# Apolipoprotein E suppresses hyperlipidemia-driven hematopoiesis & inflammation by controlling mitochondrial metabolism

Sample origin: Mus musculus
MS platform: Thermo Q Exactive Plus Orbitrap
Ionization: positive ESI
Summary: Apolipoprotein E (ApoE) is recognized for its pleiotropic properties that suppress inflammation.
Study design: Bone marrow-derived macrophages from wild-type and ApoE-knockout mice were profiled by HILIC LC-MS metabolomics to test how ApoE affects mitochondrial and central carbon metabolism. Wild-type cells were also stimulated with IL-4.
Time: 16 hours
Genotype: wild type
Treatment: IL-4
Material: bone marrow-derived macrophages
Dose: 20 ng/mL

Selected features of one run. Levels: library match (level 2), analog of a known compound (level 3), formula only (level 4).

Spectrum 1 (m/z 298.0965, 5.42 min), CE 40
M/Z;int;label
61.011;52;C2H5S+
87.044;58;
136.062;999;C5H6N5+ protonated adenine
Result: 5'-methylthioadenosine, C11H15N5O3S, [M+H]+, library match (level 2). SMILES CSCC1OC(n2cnc3c(N)ncnc32)C(O)C1O

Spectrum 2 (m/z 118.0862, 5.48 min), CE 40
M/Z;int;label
55.055;91;C4H7+
72.081;999;C4H10N+
Result: The ion is C5H12NO2+. Likely class: Carboxylic acids and derivatives.

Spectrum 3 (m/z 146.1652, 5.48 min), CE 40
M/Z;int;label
58.065;65;C3H8N+
72.081;999;C4H10N+ from *CCCCN
75.092;55;C3H11N2+
84.081;44;
104.992;43;
112.112;280;
123.965;73;
129.139;133;C7H17N2+
146.165;79;C7H20N3+ precursor
Result: [M+H]+ of spermidine (C7H19N3); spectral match. NCCCCNCCCN

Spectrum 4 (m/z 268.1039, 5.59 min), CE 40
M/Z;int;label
59.049;81;C3H7O+
61.952;41;
98.984;54;
119.096;46;
122.071;51;C6H8N3+
136.062;999;C5H6N5+
210.139;45;
240.152;49;
Result: The ion is C10H14N5O4+.
Candidates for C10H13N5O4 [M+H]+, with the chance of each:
- Adenosine, Nc1ncnc2c1ncn2C1OC(CO)C(O)C1O 30%
- 2-(hydroxymethyl)-5-(2-imino-1H-purin-9-yl)oxolane-3,4-diol, N=c1nc2c(c[nH]1)ncn2C1OC(CO)C(O)C1O 5%
- not listed 65%

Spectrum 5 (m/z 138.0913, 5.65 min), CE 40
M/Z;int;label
53.043;105;
96.922;134;
121.065;310;C8H9O+
138.091;999;C8H12NO+ precursor
Result: The ion is C8H12NO+.
